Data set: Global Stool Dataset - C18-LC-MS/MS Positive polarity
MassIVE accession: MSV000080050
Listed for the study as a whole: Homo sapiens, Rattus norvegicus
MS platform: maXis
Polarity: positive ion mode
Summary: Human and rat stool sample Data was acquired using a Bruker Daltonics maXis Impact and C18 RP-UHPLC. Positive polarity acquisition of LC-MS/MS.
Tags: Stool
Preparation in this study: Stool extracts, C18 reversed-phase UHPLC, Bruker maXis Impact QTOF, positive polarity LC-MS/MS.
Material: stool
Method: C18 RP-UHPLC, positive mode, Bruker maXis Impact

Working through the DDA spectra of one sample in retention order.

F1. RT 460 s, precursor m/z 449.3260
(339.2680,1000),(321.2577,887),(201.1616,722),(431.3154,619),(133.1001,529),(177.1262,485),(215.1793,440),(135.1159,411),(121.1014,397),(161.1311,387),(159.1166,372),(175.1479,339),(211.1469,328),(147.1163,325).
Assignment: Composition C27H45O5+; not identified further.
Peaks:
- 121.1014 C9H13+
- 133.1001 C10H13+
- 135.1159 C10H15+
- 147.1163 C11H15+
- 159.1166 C12H15+
- 161.1311 C12H17+
- 175.1479 C13H19+
- 177.1262 C12H17O+
- 211.1469 C16H19+
- 215.1793 C16H23+
- 321.2577 C24H33+ loss of C3H12O5
- 339.2680 C24H35O+ loss of C3H10O4
- 431.3154 C27H43O4+ loss of H2O

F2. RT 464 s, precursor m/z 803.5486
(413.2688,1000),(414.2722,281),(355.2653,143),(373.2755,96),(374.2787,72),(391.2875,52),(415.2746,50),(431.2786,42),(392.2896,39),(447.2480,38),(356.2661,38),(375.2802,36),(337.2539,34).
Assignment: Composition C48H76NaO8+; not identified further.
Peaks:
- 413.2688 C26H37O4+
- 431.2786 C26H39O5+

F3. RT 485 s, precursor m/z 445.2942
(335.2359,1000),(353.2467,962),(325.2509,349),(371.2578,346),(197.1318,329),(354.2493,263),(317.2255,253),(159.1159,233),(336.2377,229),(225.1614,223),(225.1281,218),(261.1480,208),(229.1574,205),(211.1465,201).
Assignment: Ion formula probably C27H41O5+. Likely class: Steroids and steroid derivatives.
Chance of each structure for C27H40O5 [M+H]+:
- CCC(=O)OC1CCC2(C)C(CC(=O)C3C4CCC(C(C)CCC(=O)O)C4(C)C=CC32)C1 (in silico) 13%
- COC(=O)CCC(C)C1CCC2C3CCC4CC(OC(C)=O)CCC4(C)C3=CC(=O)C12C 6%
- none of these 81%
Peaks:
- 159.1159 C12H15+
- 197.1318 C15H17+
- 211.1465 C16H19+
- 225.1281 C16H17O+
- 229.1574 C16H21O+
- 261.1480 C16H21O3+ loss of C11H20O2
- 317.2255 C24H29+ loss of C3H12O5
- 325.2509 C23H33O+ loss of C4H8O4
- 335.2359 C24H31O+ loss of C3H10O4
- 353.2467 C24H33O2+ loss of C3H8O3
- 371.2578 C24H35O3+ loss of C3H6O2

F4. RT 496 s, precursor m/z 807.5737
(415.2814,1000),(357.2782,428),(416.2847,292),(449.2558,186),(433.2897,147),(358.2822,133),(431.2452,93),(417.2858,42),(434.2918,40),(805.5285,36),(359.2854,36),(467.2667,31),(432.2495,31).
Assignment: Composition C48H80NaO8+; not identified further.
Peaks:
- 357.2782 C24H37O2+

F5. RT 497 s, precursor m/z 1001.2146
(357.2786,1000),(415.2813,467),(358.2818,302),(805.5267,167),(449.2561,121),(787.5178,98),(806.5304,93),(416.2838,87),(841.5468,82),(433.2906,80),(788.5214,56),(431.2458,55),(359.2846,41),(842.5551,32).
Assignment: No confident match or formula.

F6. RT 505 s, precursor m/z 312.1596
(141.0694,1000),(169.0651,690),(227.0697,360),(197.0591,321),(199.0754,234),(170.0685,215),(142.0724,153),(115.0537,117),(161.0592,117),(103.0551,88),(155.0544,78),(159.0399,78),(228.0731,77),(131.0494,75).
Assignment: Composition C19H22NO3+; not identified further.
Peaks:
- 115.0537 C9H7+ loss of C10H15NO3
- 131.0494 C9H7O+ loss of C10H15NO2
- 141.0694 C11H9+ loss of C8H13NO3
- 161.0592 C10H9O2+ loss of C9H13NO
- 169.0651 C12H9O+ loss of C7H13NO2
- 197.0591 C13H9O2+ loss of C6H13NO
- 199.0754 C13H11O2+ loss of C6H11NO
- 227.0697 C14H11O3+ loss of C5H11N

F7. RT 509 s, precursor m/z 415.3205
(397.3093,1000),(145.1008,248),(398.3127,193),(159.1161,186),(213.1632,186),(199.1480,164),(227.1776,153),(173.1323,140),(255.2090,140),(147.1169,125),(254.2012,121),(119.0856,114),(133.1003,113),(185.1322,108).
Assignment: Putatively trihydroxycholestanoic acid (C27H46O5, [M+H-2H2O]+): C1(O)CCC2(C)C(C1)CC(O)C1C2CC(O)C2(C)C(C(C)CCCC(C)C(=O)O)CCC12.
Peaks:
- 119.0856 C9H11+
- 133.1003 C10H13+
- 145.1008 C11H13+
- 147.1169 C11H15+
- 159.1161 C12H15+
- 173.1323 C13H17+
- 185.1322 C14H17+
- 199.1480 C15H19+
- 213.1632 C16H21+
- 227.1776 C17H23+ loss of C10H20O3
- 254.2012 C19H26+•
- 255.2090 C19H27+ loss of C8H16O3
- 397.3093 C27H41O2+ loss of H2O

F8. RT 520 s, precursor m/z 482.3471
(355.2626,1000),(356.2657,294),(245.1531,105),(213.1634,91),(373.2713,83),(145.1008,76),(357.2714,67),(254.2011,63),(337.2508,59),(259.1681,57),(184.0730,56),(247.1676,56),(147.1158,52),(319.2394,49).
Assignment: Likely formula C27H44O6 ([M+NH4]+, ion C27H48NO6+).
Chance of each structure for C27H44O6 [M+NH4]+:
- CCC(=O)OC1CCC2(C)C(C1)CC(O)C1C2CC(O)C2(C)C(C(C)CCC(=O)O)CCC12 (in silico) 15%
- CC(CCC(=O)O)C1CCC2C3C(O)CC4CC(OCC5CO5)CCC4(C)C3CC(O)C12C 4%
- none of these 81%
Peaks:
- 145.1008 C11H13+
- 147.1158 C11H15+
- 213.1634 C16H21+
- 245.1531 C16H21O2+
- 247.1676 C16H23O2+
- 259.1681 C17H23O2+
- 319.2394 C24H31+ loss of C3H17NO6
- 337.2508 C24H33O+ loss of C3H15NO5
- 355.2626 C24H35O2+ loss of C3H13NO4
- 373.2713 C24H37O3+ loss of C3H11NO3

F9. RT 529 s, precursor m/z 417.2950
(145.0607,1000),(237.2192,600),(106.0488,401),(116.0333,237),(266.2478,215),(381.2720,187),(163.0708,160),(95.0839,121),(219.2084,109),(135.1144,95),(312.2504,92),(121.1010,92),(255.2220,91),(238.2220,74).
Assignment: Likely formula C21H40N2O6 ([M+H]+, ion C21H41N2O6+).
Chance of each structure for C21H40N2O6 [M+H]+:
- CCCCCCCCCCCCCC(O)CC(=O)NCC(=O)NC(CO)C(=O)O (in silico) 15%
- CC(C)CCCCCCCCCCC(O)CC(=O)NCC(=O)NC(CO)C(=O)O (in silico) 6%
- none of these 79%
Peaks:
- 106.0488 C3H8NO3+
- 116.0333 C4H6NO3+
- 121.1010 C9H13+
- 145.0607 C5H9N2O3+
- 163.0708 C5H11N2O4+
- 237.2192 C16H29O+ loss of C5H12N2O5
- 266.2478 C17H32NO+ loss of C4H9NO5
- 312.2504 C18H34NO3+ loss of C3H7NO3
- 381.2720 C21H37N2O4+ loss of 2 H2O

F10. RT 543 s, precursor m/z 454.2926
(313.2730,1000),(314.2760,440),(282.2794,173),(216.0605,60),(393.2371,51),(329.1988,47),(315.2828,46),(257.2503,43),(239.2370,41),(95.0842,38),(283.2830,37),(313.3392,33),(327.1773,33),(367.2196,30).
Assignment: LPE 16:0, C21H44NO7P, [M+H]+; lysophosphatidylethanolamine by its class-specific fragments.
Peaks:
- 239.2370 C16H31O+
- 282.2794 C18H36NO+ loss of C3H9O6P
- 313.2730 C19H37O3+ loss of C2H8NO4P
- 393.2371 C19H38O6P+ loss of C2H7NO

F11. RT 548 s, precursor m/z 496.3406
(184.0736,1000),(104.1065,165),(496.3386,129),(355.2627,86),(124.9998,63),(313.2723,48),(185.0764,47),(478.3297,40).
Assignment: [M+H]+ of LPC 16:0, C24H50NO7P (rule-based lipid annotation).
Peaks:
- 104.1065 C5H14NO+
- 124.9998 C2H6O4P+
- 184.0736 C5H15NO4P+
- 313.2723 C19H37O3+ loss of C5H14NO4P
- 496.3386 C24H51NO7P+ precursor

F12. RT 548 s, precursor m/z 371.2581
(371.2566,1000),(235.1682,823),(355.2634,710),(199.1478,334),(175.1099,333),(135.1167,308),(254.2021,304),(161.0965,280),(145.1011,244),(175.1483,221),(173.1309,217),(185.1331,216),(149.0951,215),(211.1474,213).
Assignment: Composition C24H35O3+; not identified further.
Peaks:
- 135.1167 C10H15+
- 145.1011 C11H13+
- 149.0951 C10H13O+
- 161.0965 C11H13O+
- 173.1309 C13H17+ loss of C11H18O3
- 175.1483 C13H19+ loss of C11H16O3
- 199.1478 C15H19+ loss of C9H16O3
- 211.1474 C16H19+ loss of C8H16O3
- 235.1682 C15H23O2+ loss of C9H12O
- 254.2021 C19H26+•
- 371.2566 C24H35O3+ precursor

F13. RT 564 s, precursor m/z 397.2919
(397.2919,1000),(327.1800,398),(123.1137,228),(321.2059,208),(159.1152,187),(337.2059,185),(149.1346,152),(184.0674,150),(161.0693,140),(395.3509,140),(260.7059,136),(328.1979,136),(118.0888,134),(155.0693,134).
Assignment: Not annotated.

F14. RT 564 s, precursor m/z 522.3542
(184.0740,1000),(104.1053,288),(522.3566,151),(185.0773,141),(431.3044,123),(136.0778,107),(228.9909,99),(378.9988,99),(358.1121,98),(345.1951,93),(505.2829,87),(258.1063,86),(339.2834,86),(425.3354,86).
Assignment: LPC 18:1, C26H52NO7P, [M+H]+; lysophosphatidylcholine by its class-specific fragments.
Peaks:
- 184.0740 C12H10NO+
- 425.3354 C22H50O5P+ loss of C4H3NO2
- 522.3566 C26H53NO7P+ precursor

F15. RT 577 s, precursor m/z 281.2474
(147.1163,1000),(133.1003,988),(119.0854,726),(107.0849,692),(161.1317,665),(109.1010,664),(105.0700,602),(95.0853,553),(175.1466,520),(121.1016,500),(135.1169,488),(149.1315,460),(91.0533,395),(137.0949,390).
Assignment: Composition C18H33O2+; not identified further.
Peaks:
- 91.0533 C7H7+ loss of C11H26O2
- 95.0853 C7H11+ loss of C11H22O2
- 105.0700 C8H9+ loss of C10H24O2
- 107.0849 C8H11+ loss of C10H22O2
- 109.1010 C8H13+ loss of C10H20O2
- 119.0854 C9H11+ loss of C9H22O2
- 121.1016 C9H13+ loss of C9H20O2
- 133.1003 C10H13+ loss of C8H20O2
- 135.1169 C10H15+ loss of C8H18O2
- 137.0949 C9H13O+ loss of C9H20O
- 147.1163 C11H15+ loss of C7H18O2
- 149.1315 C11H17+ loss of C7H16O2

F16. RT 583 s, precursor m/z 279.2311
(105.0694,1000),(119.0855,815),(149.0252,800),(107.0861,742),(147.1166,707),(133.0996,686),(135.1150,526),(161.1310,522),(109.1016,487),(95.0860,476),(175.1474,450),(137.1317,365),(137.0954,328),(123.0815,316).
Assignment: Composition C18H31O2+; not identified further.
Peaks:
- 95.0860 C7H11+ loss of C11H20O2
- 105.0694 C8H9+ loss of C10H22O2
- 107.0861 C8H11+ loss of C10H20O2
- 109.1016 C8H13+ loss of C10H18O2
- 119.0855 C9H11+ loss of C9H20O2
- 137.0954 C9H13O+ loss of C9H18O
- 137.1317 C10H17+ loss of C8H14O2
- 147.1166 C11H15+ loss of C7H16O2
- 161.1310 C12H17+ loss of C6H14O2
- 175.1474 C13H19+ loss of C5H12O2

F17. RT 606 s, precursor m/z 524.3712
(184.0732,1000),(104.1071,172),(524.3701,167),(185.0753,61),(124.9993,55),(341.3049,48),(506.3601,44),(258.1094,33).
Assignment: Level 3: LPC 18:0 | C26H54NO7P | [M+H]+.
Peaks:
- 104.1071 C5H14NO+
- 124.9993 C2H6O4P+
- 184.0732 C5H15NO4P+
- 341.3049 C21H41O3+ loss of C5H14NO4P
- 506.3601 C26H53NO6P+ loss of H2O
- 524.3701 C26H55NO7P+ precursor

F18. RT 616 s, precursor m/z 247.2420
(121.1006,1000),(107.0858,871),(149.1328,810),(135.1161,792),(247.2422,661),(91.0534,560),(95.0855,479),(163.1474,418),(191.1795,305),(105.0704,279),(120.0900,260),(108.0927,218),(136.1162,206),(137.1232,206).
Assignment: Composition C18H31+; not identified further.
Peaks:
- 91.0534 C7H7+ loss of C11H24
- 95.0855 C7H11+ loss of C11H20
- 105.0704 C8H9+ loss of C10H22
- 107.0858 C8H11+ loss of C10H20
- 121.1006 C9H13+ loss of C9H18
- 135.1161 C10H15+ loss of C8H16
- 149.1328 C11H17+ loss of C7H14
- 163.1474 C12H19+ loss of C6H12
- 191.1795 C14H23+ loss of C4H8
- 247.2422 C18H31+ precursor

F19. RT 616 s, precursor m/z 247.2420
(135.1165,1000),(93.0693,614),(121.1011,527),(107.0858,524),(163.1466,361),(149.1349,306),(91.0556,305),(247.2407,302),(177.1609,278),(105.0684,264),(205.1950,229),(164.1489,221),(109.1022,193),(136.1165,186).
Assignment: Composition C18H31+; not identified further.
Peaks:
- 93.0693 C7H9+ loss of C11H22
- 107.0858 C8H11+ loss of C10H20
- 121.1011 C9H13+ loss of C9H18
- 135.1165 C10H15+ loss of C8H16
- 163.1466 C12H19+ loss of C6H12
- 205.1950 C15H25+ loss of C3H6
- 247.2407 C18H31+ precursor

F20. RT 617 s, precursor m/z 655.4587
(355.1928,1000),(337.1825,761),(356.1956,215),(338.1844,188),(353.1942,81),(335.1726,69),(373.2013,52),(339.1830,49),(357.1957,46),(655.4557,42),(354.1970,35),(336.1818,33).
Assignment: No annotation.

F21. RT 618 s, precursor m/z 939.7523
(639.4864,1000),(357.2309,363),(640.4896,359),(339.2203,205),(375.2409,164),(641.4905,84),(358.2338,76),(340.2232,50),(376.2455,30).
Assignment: Unknown.

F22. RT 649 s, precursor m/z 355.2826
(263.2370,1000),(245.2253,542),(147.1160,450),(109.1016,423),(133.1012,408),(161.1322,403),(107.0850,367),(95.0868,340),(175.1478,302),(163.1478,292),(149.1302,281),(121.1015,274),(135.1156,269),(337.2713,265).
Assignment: Likely formula C21H38O4 ([M+H]+, ion C21H39O4+).
Peaks:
- 107.0850 C8H11+
- 109.1016 C8H13+
- 121.1015 C9H13+
- 133.1012 C10H13+
- 135.1156 C10H15+
- 147.1160 C11H15+
- 161.1322 C12H17+ loss of C9H22O4
- 163.1478 C12H19+ loss of C9H20O4
- 175.1478 C13H19+ loss of C8H20O4
- 245.2253 C18H29+ loss of C3H10O4
- 263.2370 C18H31O+ loss of C3H8O3
- 337.2713 C21H37O3+ loss of H2O

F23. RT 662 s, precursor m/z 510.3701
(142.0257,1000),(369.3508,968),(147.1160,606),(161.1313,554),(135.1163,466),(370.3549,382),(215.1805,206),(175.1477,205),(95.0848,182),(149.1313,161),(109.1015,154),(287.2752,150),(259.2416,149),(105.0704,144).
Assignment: [M+H]+ of C29H52NO4P; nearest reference CC(C)CCCC(C)C1CCC2C3CC=C4CC(OP(=O)(O)OCCN)CCC4(C)C3CCC12C, or a close isomer.
Peaks:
- 95.0848 C7H11+
- 105.0704 C8H9+
- 109.1015 C8H13+
- 135.1163 C10H15+
- 142.0257 C2H9NO4P+
- 147.1160 C11H15+
- 149.1313 C11H17+
- 161.1313 C12H17+
- 175.1477 C13H19+
- 259.2416 C19H31+
- 369.3508 C27H45+ loss of C2H8NO4P

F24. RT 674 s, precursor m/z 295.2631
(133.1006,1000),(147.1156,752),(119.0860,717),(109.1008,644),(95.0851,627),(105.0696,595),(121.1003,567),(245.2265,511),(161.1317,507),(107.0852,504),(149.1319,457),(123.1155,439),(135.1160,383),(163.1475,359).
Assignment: Composition C19H35O2+; not identified further.
Peaks:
- 95.0851 C7H11+
- 105.0696 C8H9+ loss of C11H26O2
- 107.0852 C8H11+ loss of C11H24O2
- 109.1008 C8H13+ loss of C11H22O2
- 119.0860 C9H11+ loss of C10H24O2
- 121.1003 C9H13+ loss of C10H22O2
- 123.1155 C9H15+ loss of C10H20O2
- 133.1006 C10H13+ loss of C9H22O2
- 135.1160 C10H15+ loss of C9H20O2
- 147.1156 C11H15+ loss of C8H20O2
- 149.1319 C11H17+ loss of C8H18O2
- 161.1317 C12H17+ loss of C7H18O2
- 163.1475 C12H19+ loss of C7H16O2
- 245.2265 C18H29+ loss of CH6O2

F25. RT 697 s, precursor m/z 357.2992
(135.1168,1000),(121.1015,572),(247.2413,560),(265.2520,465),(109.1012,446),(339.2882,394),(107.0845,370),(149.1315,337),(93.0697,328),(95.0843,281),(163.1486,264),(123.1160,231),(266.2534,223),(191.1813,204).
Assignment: Tentative: MG 18:1 (C21H40O4, [M+H]+).
Peaks:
- 93.0697 C7H9+
- 95.0843 C7H11+
- 107.0845 C8H11+
- 109.1012 C8H13+
- 121.1015 C9H13+
- 123.1160 C9H15+
- 135.1168 C10H15+
- 149.1315 C11H17+
- 163.1486 C12H19+ loss of C9H22O4
- 247.2413 C18H31+ loss of C3H10O4
- 265.2520 C18H33O+ loss of C3H8O3
- 339.2882 C21H39O3+ loss of H2O

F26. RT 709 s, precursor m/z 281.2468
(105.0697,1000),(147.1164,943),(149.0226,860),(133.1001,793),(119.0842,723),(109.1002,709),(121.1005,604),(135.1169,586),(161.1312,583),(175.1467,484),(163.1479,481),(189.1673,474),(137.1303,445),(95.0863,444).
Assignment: Composition C18H33O2+; not identified further. Likely class: Fatty Acyls.
Peaks:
- 105.0697 C8H9+ loss of C10H24O2
- 109.1002 C8H13+ loss of C10H20O2
- 119.0842 C9H11+ loss of C9H22O2
- 121.1005 C9H13+ loss of C9H20O2
- 133.1001 C10H13+ loss of C8H20O2
- 135.1169 C10H15+ loss of C8H18O2
- 147.1164 C11H15+ loss of C7H18O2
- 163.1479 C12H19+ loss of C6H14O2

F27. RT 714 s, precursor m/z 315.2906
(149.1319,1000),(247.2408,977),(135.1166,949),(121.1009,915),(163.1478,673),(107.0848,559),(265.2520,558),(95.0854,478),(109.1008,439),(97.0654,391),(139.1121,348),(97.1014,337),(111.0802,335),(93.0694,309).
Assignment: Likely formula C19H38O3 ([M+H]+, ion C19H39O3+).
Peaks:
- 93.0694 C7H9+
- 95.0854 C7H11+
- 97.0654 C6H9O+
- 97.1014 C7H13+
- 107.0848 C8H11+
- 109.1008 C8H13+
- 111.0802 C7H11O+
- 121.1009 C9H13+ loss of C10H26O3
- 135.1166 C10H15+ loss of C9H24O3
- 139.1121 C9H15O+ loss of C10H24O2
- 149.1319 C11H17+ loss of C8H22O3
- 163.1478 C12H19+ loss of C7H20O3
- 247.2408 C18H31+ loss of CH8O3
- 265.2520 C18H33O+ loss of CH6O2

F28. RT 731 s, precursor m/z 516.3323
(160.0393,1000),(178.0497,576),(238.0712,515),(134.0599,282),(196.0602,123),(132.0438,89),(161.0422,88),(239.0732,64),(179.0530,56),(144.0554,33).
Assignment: Unassigned.

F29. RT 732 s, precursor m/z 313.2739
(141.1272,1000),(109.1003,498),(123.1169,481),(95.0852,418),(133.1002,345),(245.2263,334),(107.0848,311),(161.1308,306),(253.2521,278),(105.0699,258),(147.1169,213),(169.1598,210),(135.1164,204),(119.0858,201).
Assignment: Likely formula C19H36O3 ([M+H]+, ion C19H37O3+). Likely class: Fatty Acyls.
Chance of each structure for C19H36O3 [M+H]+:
- Methyl 10-oxooctadecanoate, CCCCCCCCC(=O)CCCCCCCCC(=O)OC 10%
- none of these 90%
Peaks:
- 95.0852 C7H11+
- 105.0699 C8H9+
- 107.0848 C8H11+
- 109.1003 C8H13+
- 119.0858 C9H11+ loss of C10H26O3
- 123.1169 C9H15+ loss of C10H22O3
- 133.1002 C10H13+ loss of C9H24O3
- 135.1164 C10H15+ loss of C9H22O3
- 141.1272 C9H17O+ loss of C10H20O2
- 147.1169 C11H15+ loss of C8H22O3
- 245.2263 C18H29+ loss of CH8O3
- 253.2521 C17H33O+ loss of C2H4O2

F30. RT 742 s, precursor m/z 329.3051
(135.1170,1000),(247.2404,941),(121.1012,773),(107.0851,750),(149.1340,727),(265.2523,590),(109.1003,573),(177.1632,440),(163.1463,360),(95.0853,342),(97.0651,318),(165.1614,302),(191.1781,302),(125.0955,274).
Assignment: Likely formula C20H40O3 ([M+H]+, ion C20H41O3+).
Chance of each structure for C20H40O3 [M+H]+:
- ethyl 18-hydroxyoctadecanoate, CCOC(=O)CCCCCCCCCCCCCCCCCO 8%
- ethyl 12-hydroxyoctadecanoate, CCCCCCC(O)CCCCCCCCCCC(=O)OCC 6%
- ethyl 10-hydroxyoctadecanoate, CCCCCCCCC(O)CCCCCCCCC(=O)OCC 4%
- none of these 82%
Peaks:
- 95.0853 C7H11+
- 97.0651 C6H9O+
- 107.0851 C8H11+
- 109.1003 C8H13+
- 121.1012 C9H13+
- 125.0955 C8H13O+
- 135.1170 C10H15+ loss of C10H26O3
- 177.1632 C13H21+ loss of C7H20O3
- 247.2404 C18H31+ loss of C2H10O3
- 265.2523 C18H33O+ loss of C2H8O2

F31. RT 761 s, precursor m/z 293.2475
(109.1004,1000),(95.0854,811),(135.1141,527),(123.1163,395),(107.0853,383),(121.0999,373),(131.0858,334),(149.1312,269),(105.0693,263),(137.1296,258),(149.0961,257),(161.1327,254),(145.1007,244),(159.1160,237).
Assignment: Composition C19H33O2+; not identified further.
Peaks:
- 95.0854 C7H11+ loss of C12H22O2
- 105.0693 C8H9+ loss of C11H24O2
- 107.0853 C8H11+ loss of C11H22O2
- 109.1004 C8H13+ loss of C11H20O2
- 121.0999 C9H13+ loss of C10H20O2
- 123.1163 C9H15+ loss of C10H18O2
- 131.0858 C10H11+ loss of C9H22O2
- 145.1007 C11H13+ loss of C8H20O2
- 149.0961 C10H13O+ loss of C9H20O
- 149.1312 C11H17+ loss of C8H16O2
- 159.1160 C12H15+ loss of C7H18O2
- 161.1327 C12H17+ loss of C7H16O2

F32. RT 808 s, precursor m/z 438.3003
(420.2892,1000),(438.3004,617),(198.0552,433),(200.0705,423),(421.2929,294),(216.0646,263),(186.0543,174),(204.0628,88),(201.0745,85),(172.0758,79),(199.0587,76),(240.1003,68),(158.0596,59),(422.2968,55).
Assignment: Composition C28H40NO3+; not identified further.
Peaks:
- 158.0596 C10H8NO+
- 172.0758 C11H10NO+
- 186.0543 C11H8NO2+
- 198.0552 C12H8NO2+
- 200.0705 C12H10NO2+
- 216.0646 C12H10NO3+
- 240.1003 C15H14NO2+ loss of C13H26O
- 420.2892 C28H38NO2+ loss of H2O
- 438.3004 C28H40NO3+ precursor
